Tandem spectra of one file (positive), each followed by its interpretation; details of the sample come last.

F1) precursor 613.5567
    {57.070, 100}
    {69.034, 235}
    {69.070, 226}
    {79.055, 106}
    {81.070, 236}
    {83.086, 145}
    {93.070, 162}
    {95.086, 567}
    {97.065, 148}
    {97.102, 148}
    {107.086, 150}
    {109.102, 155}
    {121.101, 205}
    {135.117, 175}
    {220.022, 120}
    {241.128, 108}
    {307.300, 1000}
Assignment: Fragment formulas: 307.300 C21H39O+, 121.101 C9H13+, 95.086 C7H11+, 81.070 C6H9+, 69.070 C5H9+, 69.034 C4H5O+. Level 4: C41H72O3 | [M+H]+.

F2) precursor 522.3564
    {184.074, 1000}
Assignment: Composition C26H53NO7P+; not identified further. Likely class: Glycerophospholipids. (p = 1.00).

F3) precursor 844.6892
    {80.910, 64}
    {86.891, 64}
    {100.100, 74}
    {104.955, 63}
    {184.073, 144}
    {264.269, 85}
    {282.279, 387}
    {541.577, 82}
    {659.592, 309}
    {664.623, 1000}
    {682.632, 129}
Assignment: Lipid HexCer 42:1;O4 (C48H93NO10, [M+H]+); chains and positions are not fixed. (p = 0.98).

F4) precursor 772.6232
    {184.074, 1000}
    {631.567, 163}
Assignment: Assigned ions: 631.567 C41H75O4+, 184.074 C5H15NO4P+. Lipid PC O-36:2 (C44H86NO7P, [M+H]+); chains and positions are not fixed. (p = 0.99).

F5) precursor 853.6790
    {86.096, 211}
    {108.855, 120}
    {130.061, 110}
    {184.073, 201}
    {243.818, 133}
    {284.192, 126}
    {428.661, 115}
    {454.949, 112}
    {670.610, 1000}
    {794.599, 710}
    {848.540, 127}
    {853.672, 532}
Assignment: No annotation.

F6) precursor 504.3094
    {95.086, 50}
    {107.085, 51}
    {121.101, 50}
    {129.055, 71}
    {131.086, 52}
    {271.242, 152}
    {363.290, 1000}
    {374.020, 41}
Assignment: Peaks explained: 363.290 C23H39O3+, 271.242 C20H31+, 129.055 C6H9O3+. Fragments are those of a lysophosphatidylethanolamine. Mass fits LPE 20:3, C25H46NO7P, as [M+H]+.

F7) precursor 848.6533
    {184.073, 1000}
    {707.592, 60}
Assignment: Lipid: PC O-42:6 (C50H90NO7P, [M+H]+).

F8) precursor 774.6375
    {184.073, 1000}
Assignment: Lipid PC O-36:1 (C44H88NO7P, [M+H]+); chains and positions are not fixed. (p = 0.99).

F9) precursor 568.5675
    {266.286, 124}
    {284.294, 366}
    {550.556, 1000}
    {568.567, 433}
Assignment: C36H73NO3, seen as [M+H]+: Cer 36:0;O2. Compound class: ceramide.

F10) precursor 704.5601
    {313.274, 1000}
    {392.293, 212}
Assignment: Main product ions: 392.293 C20H43NO4P+, 313.274 C19H37O3+. C39H78NO7P, [M+H]+: PE O-34:1 or an isomer (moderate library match). (ether phosphatidylethanolamine).

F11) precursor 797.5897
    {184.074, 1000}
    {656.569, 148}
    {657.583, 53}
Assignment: Not annotated.

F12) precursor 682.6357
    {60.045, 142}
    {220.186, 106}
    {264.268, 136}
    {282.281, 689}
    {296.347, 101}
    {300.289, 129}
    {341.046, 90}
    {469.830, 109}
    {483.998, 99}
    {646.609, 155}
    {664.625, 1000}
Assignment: C42H84NO5+; most likely C42H83NO5 as [M+H]+. No structure assigned. Likely class: Sphingolipids. (p = 0.95).

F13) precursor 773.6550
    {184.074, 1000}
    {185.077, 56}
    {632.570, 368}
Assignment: Lipid: SM 39:1;O2 (C44H89N2O6P, [M+H]+).

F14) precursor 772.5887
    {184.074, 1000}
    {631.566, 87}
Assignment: Peaks explained: 631.566 C41H75O4+, 184.074 C5H15NO4P+. Composition C43H83NO8P+; not identified further. Likely class: Glycerophospholipids. (p = 1.00).

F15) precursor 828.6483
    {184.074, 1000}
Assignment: Best ion formula, uncertain: C47H91NO8P+.

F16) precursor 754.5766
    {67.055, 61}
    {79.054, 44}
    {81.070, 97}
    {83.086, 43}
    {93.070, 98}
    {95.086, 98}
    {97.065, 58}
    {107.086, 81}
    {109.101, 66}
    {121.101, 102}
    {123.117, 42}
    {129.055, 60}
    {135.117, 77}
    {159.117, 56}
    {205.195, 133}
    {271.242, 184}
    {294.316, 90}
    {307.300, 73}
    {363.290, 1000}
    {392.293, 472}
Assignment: Composition C43H81NO7P+; not identified further. Likely class: Glycerophospholipids. (p = 1.00).

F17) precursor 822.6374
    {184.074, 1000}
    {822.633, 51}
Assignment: Level 3: PC O-40:5 | C48H88NO7P | [M+H]+.

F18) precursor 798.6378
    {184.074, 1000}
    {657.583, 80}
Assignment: C46H89NO7P+; most likely C46H88NO7P as [M+H]+. No structure assigned. Likely class: Glycerophospholipids. (p = 0.99).

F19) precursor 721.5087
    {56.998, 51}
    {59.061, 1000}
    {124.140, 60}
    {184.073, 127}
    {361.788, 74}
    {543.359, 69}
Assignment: Unknown.

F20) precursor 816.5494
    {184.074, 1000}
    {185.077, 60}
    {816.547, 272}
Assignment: No confident match or formula.

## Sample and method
Species: Homo sapiens
MS platform: Thermo Q Exactive Orbitrap
Study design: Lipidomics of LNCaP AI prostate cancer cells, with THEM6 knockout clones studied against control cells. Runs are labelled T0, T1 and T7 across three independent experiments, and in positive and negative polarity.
Strain: LNCaP AI
Extract: butanol-methanol (1:1)
Material: LNCaP AI cells
Method: positive polarity, reversed-phase C18
This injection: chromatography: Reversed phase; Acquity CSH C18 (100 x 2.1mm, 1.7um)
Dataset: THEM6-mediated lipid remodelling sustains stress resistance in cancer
